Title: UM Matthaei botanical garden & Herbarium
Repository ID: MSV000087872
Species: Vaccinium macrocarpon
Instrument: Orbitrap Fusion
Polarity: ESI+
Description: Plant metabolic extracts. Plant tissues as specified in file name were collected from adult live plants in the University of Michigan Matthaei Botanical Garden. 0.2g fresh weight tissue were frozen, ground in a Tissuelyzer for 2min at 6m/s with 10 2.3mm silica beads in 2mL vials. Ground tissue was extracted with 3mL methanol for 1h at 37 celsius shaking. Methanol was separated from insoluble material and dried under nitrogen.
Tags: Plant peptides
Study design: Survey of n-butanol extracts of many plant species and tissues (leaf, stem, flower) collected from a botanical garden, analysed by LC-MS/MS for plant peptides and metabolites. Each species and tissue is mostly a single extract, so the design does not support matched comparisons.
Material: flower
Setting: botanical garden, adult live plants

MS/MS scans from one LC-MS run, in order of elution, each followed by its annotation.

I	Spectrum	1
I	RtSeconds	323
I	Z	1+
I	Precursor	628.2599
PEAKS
> 147.0440 1000 (C9H7O2+);
> 193.0494 323 (C10H9O4+);
> 165.0545 280 (C9H9O3+);
> 357.0964 180;
> 191.0338 178 (C10H7O4+);
> 175.0387 124 (C10H7O3+);
> 339.0851 62;
> 311.0905 46;
> 123.0443 35;
> 523.9505 34;
> 107.0493 32
END
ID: Likely formula C29H38O14 ([M+NH4]+, ion C29H42NO14+). Likely class: Prenol lipids. Estimated probability 0.91.

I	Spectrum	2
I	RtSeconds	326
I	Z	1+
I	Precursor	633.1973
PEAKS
> 139.0389 1000 (C7H7O3+);
> 163.0389 826 (C9H7O3+);
> 181.0858 816 (C10H13O3+);
> 135.0439 418 (C8H7O2+);
> 123.0444 394 (C7H7O2+);
> 343.1177 342 (C19H19O6+);
> 205.0863 300 (C12H13O3+);
> 193.0861 274 (C11H13O3+);
> 273.0749 243;
> 301.0707 241 (C16H13O6+);
> 315.1225 221 (C18H19O5+);
> 313.1074 196 (C18H17O5+);
> 283.0592 155;
> 329.1013 149 (C18H17O6+);
> 271.0588 131;
> 325.1070 130 (C19H17O5+);
> 463.1378 108 (C26H23O8+ (loss of C8H10O4));
> 554.3188 101;
> 330.3571 96;
> 291.0872 88 (C15H15O6+);
> 363.7045 83;
> 513.9249 76;
> 89.9758 71;
> 411.3675 69;
> 179.0703 64 (C10H11O3+);
> 85.0295 57 (C4H5O2+)
END
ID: Likely formula C34H32O12 ([M+H]+, ion C34H33O12+). Estimated probability 0.94.

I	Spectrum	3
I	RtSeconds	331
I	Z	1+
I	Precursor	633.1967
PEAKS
> 139.0389 1000 (C7H7O3+);
> 163.0388 699 (C9H7O3+);
> 181.0858 650 (C10H13O3+);
> 193.0857 418 (C11H13O3+);
> 135.0438 411 (C8H7O2+);
> 123.0439 396 (C7H7O2+);
> 301.0706 305 (C16H13O6+);
> 343.1174 289 (C19H19O6+);
> 291.0867 223 (C15H15O6+);
> 271.0602 195 (C15H11O5+);
> 151.0387 188 (C8H7O3+);
> 165.0545 170 (C9H9O3+);
> 289.0705 164 (C15H13O6+);
> 345.1327 153 (C19H21O6+);
> 205.0854 151 (C12H13O3+);
> 325.1067 133 (C19H17O5+);
> 273.0752 131 (C15H13O5+);
> 463.1381 127 (C26H23O8+ (loss of C8H10O4));
> 315.1211 124;
> 329.1009 112;
> 283.0613 94 (C16H11O5+);
> 303.0853 83;
> 261.0742 78;
> 341.1023 71 (C19H17O6+);
> 313.1065 70 (C18H17O5+);
> 127.0387 65 (C6H7O3+);
> 259.0581 56;
> 93.0211 49
END
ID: Likely formula C34H32O12 ([M+H]+, ion C34H33O12+). Estimated probability 0.93.

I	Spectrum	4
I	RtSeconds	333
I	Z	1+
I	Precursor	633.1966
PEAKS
> 139.0390 1000 (C7H7O3+);
> 163.0388 785 (C9H7O3+);
> 181.0856 640 (C10H13O3+);
> 301.0710 414 (C16H13O6+);
> 135.0443 387 (C8H7O2+);
> 123.0442 383 (C7H7O2+);
> 193.0855 339 (C11H13O3+);
> 343.1179 260 (C19H19O6+);
> 345.1335 217 (C19H21O6+);
> 151.0388 199 (C8H7O3+);
> 273.0747 189;
> 271.0592 162;
> 165.0550 161 (C9H9O3+);
> 289.0689 142;
> 291.0874 142 (C15H15O6+);
> 303.0867 141 (C16H15O6+);
> 315.1222 140 (C18H19O5+);
> 329.1015 138 (C18H17O6+);
> 325.1076 121 (C19H17O5+);
> 463.1362 104;
> 341.1018 99 (C19H17O6+);
> 259.0620 97;
> 234.7641 92;
> 301.1026 84 (C24H13+);
> 205.0853 84 (C12H13O3+);
> 283.0600 82 (C16H11O5+);
> 221.0823 81;
> 127.0390 80 (C6H7O3+)
END
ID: Likely formula C34H32O12 ([M+H]+, ion C34H33O12+). Estimated probability 0.94.

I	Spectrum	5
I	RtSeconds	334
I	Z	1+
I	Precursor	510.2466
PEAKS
> 277.1797 1000 (C17H25O3+);
> 351.2159 698;
> 431.1822 372;
> 492.2358 180 (C27H35NNaO6+ (loss of H2O));
> 295.1900 135 (C17H27O4+);
> 474.2252 106;
> 62.0608 57 (C2H8NO+);
> 231.1749 54 (C16H23O+);
> 369.2252 52;
> 249.1836 50 (C14H26NaO2+);
> 137.0599 46 (C8H9O2+);
> 320.2223 44 (C19H30NO3+ (loss of C8H7NaO4))
END
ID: Ion C27H37NNaO7+; neutral C27H37NO7, RDBE 10; structure open.

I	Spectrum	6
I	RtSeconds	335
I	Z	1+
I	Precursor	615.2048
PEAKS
> 615.2043 1000 (C29H36NaO13+ (precursor));
> 379.0786 703 (C19H16NaO7+);
> 197.0207 150 (C10H6NaO3+);
> 187.0363 130 (C9H8NaO3+);
> 541.1275 104;
> 171.0412 92 (C9H8NaO2+);
> 215.0311 80 (C10H8NaO4+);
> 435.1407 80 (C23H24NaO7+ (loss of C6H12O6));
> 409.1618 71 (C22H26NaO6+);
> 169.0268 36 (C9H6NaO2+);
> 271.0932 33;
> 185.0418 32 (C6H10NaO5+);
> 203.0511 25;
> 352.8420 23;
> 438.7765 22;
> 185.1831 22
END
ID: Likely formula C29H36O13 ([M+Na]+, ion C29H36NaO13+). Likely class: Prenol lipids. Estimated probability 0.97.

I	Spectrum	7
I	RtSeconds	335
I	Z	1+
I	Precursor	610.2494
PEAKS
> 147.0439 1000 (C9H7O2+);
> 193.0494 354 (C10H9O4+);
> 165.0546 199 (C9H9O3+);
> 175.0388 188 (C10H7O3+);
> 339.0857 57;
> 355.0709 53;
> 357.0963 43 (C19H17O7+)
END
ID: Likely formula C29H36O13 ([M+NH4]+, ion C29H40NO13+). Likely class: Prenol lipids. Estimated probability 0.99.

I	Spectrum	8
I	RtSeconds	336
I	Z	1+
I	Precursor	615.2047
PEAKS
> 615.2038 1000 (C29H36NaO13+ (precursor));
> 379.0784 540 (C19H16NaO7+);
> 197.0212 130 (C10H6NaO3+);
> 187.0364 93 (C9H8NaO3+);
> 541.1301 88;
> 215.0309 63 (C10H8NaO4+);
> 171.0412 47 (C9H8NaO2+);
> 409.1590 44;
> 435.1394 41;
> 169.0254 37 (C9H6NaO2+);
> 571.2192 33;
> 327.6789 28;
> 271.0934 28;
> 391.1545 27 (C24H23O5+);
> 326.7682 26
END
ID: Likely formula C29H36O13 ([M+Na]+, ion C29H36NaO13+). Likely class: Prenol lipids. Estimated probability 0.97.

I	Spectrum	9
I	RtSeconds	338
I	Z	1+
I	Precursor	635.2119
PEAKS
> 345.1326 1000 (C19H21O6+);
> 193.0858 983 (C11H13O3+);
> 139.0387 461 (C7H7O3+);
> 165.0547 404 (C9H9O3+);
> 291.0858 391 (C15H15O6+);
> 123.0441 366 (C7H7O2+);
> 303.0864 204 (C16H15O6+);
> 147.0438 122 (C9H7O2+);
> 331.1173 116 (C18H19O6+);
> 382.1226 110;
> 183.1009 100 (C10H15O3+);
> 223.0961 93 (C12H15O4+);
> 205.0856 82 (C12H13O3+);
> 473.2188 79;
> 446.0917 69;
> 440.9966 67;
> 143.8408 63;
> 82.9266 62;
> 151.0390 61 (C8H7O3+);
> 261.1071 58;
> 405.1806 55;
> 127.0391 53 (C6H7O3+);
> 436.8564 50;
> 60.0834 50;
> 263.9954 48;
> 236.2649 47;
> 93.9979 45;
> 113.0756 43
END
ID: Likely formula C34H34O12 ([M+H]+, ion C34H35O12+). Likely class: Flavonoids. Estimated probability 0.97.

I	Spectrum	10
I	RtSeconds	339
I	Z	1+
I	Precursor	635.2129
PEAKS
> 345.1327 1000 (C19H21O6+);
> 193.0858 918 (C11H13O3+);
> 139.0390 395 (C7H7O3+);
> 291.0859 385 (C15H15O6+);
> 123.0441 355 (C7H7O2+);
> 165.0545 298 (C9H9O3+);
> 303.0866 273 (C16H15O6+);
> 223.0966 108 (C12H15O4+);
> 183.1013 100 (C10H15O3+);
> 147.0442 90 (C9H7O2+);
> 327.1223 80 (C19H19O5+);
> 151.0391 76 (C8H7O3+);
> 331.1173 72 (C18H19O6+);
> 163.0391 60 (C9H7O3+);
> 205.0853 58 (C12H13O3+);
> 483.1644 52 (C26H27O9+ (loss of C8H8O3));
> 181.0857 51 (C10H13O3+);
> 127.0388 44 (C6H7O3+);
> 343.1167 44;
> 465.1545 31;
> 285.0742 30
END
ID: Likely formula C34H34O12 ([M+H]+, ion C34H35O12+). Likely class: Flavonoids. Estimated probability 0.99.

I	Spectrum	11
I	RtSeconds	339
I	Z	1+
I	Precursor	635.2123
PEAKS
> 193.0858 1000 (C11H13O3+);
> 345.1328 953 (C19H21O6+);
> 139.0388 432 (C7H7O3+);
> 291.0858 403 (C15H15O6+);
> 123.0441 351 (C7H7O2+);
> 165.0546 338 (C9H9O3+);
> 303.0863 312 (C16H15O6+);
> 183.1015 125 (C10H15O3+);
> 147.0440 111 (C9H7O2+);
> 327.1220 103 (C19H19O5+);
> 331.1160 88;
> 223.0960 82 (C12H15O4+);
> 151.0389 67 (C8H7O3+);
> 483.1639 60 (C26H27O9+ (loss of C8H8O3));
> 205.0858 54 (C12H13O3+);
> 127.0390 46 (C6H7O3+);
> 163.0384 43 (C9H7O3+);
> 207.0644 34;
> 181.0865 32;
> 303.1200 32
END
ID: Likely formula C34H34O12 ([M+H]+, ion C34H35O12+). Likely class: Flavonoids. Estimated probability 0.99.

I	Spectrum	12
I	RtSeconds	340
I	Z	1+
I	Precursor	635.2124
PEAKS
> 193.0859 1000 (C11H13O3+);
> 345.1329 840 (C19H21O6+);
> 139.0390 415 (C7H7O3+);
> 291.0862 410 (C15H15O6+);
> 165.0546 360 (C9H9O3+);
> 123.0442 337 (C7H7O2+);
> 303.0857 285 (C16H15O6+);
> 147.0439 104 (C9H7O2+);
> 331.1172 100 (C18H19O6+);
> 183.1014 75 (C10H15O3+);
> 223.0967 73 (C12H15O4+);
> 483.1639 72 (C26H27O9+ (loss of C8H8O3));
> 327.1216 71;
> 151.0395 61 (C8H7O3+);
> 205.0858 55 (C12H13O3+);
> 163.0396 42 (C9H7O3+);
> 591.8699 35;
> 144.0582 32
END
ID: Likely formula C34H34O12 ([M+H]+, ion C34H35O12+). Likely class: Flavonoids. Estimated probability 0.99.

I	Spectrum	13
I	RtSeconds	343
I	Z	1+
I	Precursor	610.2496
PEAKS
> 147.0440 1000 (C9H7O2+);
> 193.0494 267 (C10H9O4+);
> 175.0387 173 (C10H7O3+);
> 165.0544 118 (C9H9O3+);
> 339.0858 66;
> 355.0702 54
END
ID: Likely formula C29H36O13 ([M+NH4]+, ion C29H40NO13+). Likely class: Prenol lipids. Estimated probability 0.99.

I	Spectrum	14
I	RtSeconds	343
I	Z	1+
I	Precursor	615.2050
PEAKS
> 615.2040 1000 (C29H36NaO13+ (precursor));
> 379.0781 900 (C19H16NaO7+);
> 187.0360 168 (C9H8NaO3+);
> 197.0206 119 (C10H6NaO3+);
> 435.1380 99;
> 409.1622 80 (C22H26NaO6+);
> 541.1306 70 (C25H26NaO12+ (loss of C4H10O));
> 215.0312 65 (C10H8NaO4+);
> 171.0413 62 (C9H8NaO2+);
> 475.3247 41;
> 169.0254 39 (C9H6NaO2+);
> 229.0894 38;
> 554.4835 38;
> 71.0671 35;
> 110.8714 35
END
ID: Likely formula C29H36O13 ([M+Na]+, ion C29H36NaO13+). Likely class: Prenol lipids. Estimated probability 0.97.

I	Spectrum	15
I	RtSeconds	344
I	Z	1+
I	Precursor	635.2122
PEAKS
> 193.0858 1000 (C11H13O3+);
> 345.1328 883 (C19H21O6+);
> 123.0441 366 (C7H7O2+);
> 291.0862 337 (C15H15O6+);
> 139.0388 321 (C7H7O3+);
> 165.0544 303 (C9H9O3+);
> 303.0856 275 (C16H15O6+);
> 147.0441 95 (C9H7O2+);
> 327.1230 76 (C19H19O5+);
> 331.1164 71;
> 223.0964 68 (C12H15O4+);
> 151.0392 64 (C8H7O3+);
> 181.0862 64 (C10H13O3+);
> 335.4040 58;
> 205.0859 55 (C12H13O3+);
> 285.0741 41
END
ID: Likely formula C34H34O12 ([M+H]+, ion C34H35O12+). Likely class: Flavonoids. Estimated probability 0.99.

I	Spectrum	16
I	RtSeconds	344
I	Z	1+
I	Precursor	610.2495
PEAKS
> 147.0439 1000 (C9H7O2+);
> 193.0495 296 (C10H9O4+);
> 175.0388 187 (C10H7O3+);
> 165.0544 109 (C9H9O3+);
> 339.0859 69;
> 355.0694 57
END
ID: Likely formula C29H36O13 ([M+NH4]+, ion C29H40NO13+). Likely class: Prenol lipids. Estimated probability 0.99.

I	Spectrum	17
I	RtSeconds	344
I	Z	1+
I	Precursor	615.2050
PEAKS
> 615.2051 1000 (C29H36NaO13+ (precursor));
> 379.0786 715 (C19H16NaO7+);
> 187.0364 155 (C9H8NaO3+);
> 197.0209 112 (C10H6NaO3+);
> 435.1410 67 (C23H24NaO7+ (loss of C6H12O6));
> 169.0268 62 (C9H6NaO2+);
> 215.0318 43 (C10H8NaO4+);
> 171.0417 42 (C9H8NaO2+);
> 437.7820 42;
> 571.2108 42;
> 428.2937 40;
> 481.1435 37;
> 541.1333 37 (C25H26NaO12+ (loss of C4H10O));
> 208.2512 36;
> 138.0007 32;
> 52.0695 31;
> 52.0721 30
END
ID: Likely formula C29H36O13 ([M+Na]+, ion C29H36NaO13+). Likely class: Prenol lipids. Estimated probability 0.96.

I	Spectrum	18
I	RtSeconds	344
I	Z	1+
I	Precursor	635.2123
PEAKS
> 193.0858 1000 (C11H13O3+);
> 345.1331 946 (C19H21O6+);
> 139.0389 394 (C7H7O3+);
> 291.0860 386 (C15H15O6+);
> 165.0546 365 (C9H9O3+);
> 123.0441 332 (C7H7O2+);
> 303.0861 316 (C16H15O6+);
> 147.0438 151 (C9H7O2+);
> 151.0391 115 (C8H7O3+);
> 223.0961 94 (C12H15O4+);
> 205.0864 83 (C12H13O3+);
> 331.1164 80;
> 327.1216 61;
> 483.1629 43;
> 207.0645 41;
> 163.0385 40
END
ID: Likely formula C34H34O12 ([M+H]+, ion C34H35O12+). Likely class: Flavonoids. Estimated probability 0.99.

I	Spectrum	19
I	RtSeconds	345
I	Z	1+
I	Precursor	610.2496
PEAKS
> 147.0440 1000 (C9H7O2+);
> 193.0498 259 (C10H9O4+);
> 355.0712 198;
> 175.0390 117 (C10H7O3+);
> 165.0548 84 (C9H9O3+);
> 339.0864 68;
> 185.1067 67;
> 91.0579 46;
> 357.0974 44 (C19H17O7+);
> 82.9220 42;
> 379.4519 41;
> 262.9072 41;
> 299.0623 40;
> 285.0082 39;
> 162.2004 36;
> 174.0247 34
END
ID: Likely formula C29H36O13 ([M+NH4]+, ion C29H40NO13+). Likely class: Prenol lipids. Estimated probability 0.98.

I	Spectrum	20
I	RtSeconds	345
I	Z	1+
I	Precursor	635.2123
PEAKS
> 193.0858 1000 (C11H13O3+);
> 345.1326 894 (C19H21O6+);
> 165.0545 397 (C9H9O3+);
> 139.0387 359 (C7H7O3+);
> 303.0858 354 (C16H15O6+);
> 123.0441 352 (C7H7O2+);
> 291.0860 346 (C15H15O6+);
> 147.0438 226 (C9H7O2+);
> 223.0963 90 (C12H15O4+);
> 151.0386 86 (C8H7O3+);
> 205.0859 71 (C12H13O3+);
> 331.1179 56 (C18H19O6+);
> 175.0381 51;
> 207.0640 50;
> 285.0747 48;
> 424.5053 48;
> 327.1232 46 (C19H19O5+);
> 338.8847 44;
> 163.0384 42 (C9H7O3+);
> 483.1639 42 (C26H27O9+ (loss of C8H8O3));
> 62.0436 35;
> 86.9916 34
END
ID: Likely formula C34H34O12 ([M+H]+, ion C34H35O12+). Likely class: Flavonoids. Estimated probability 0.99.
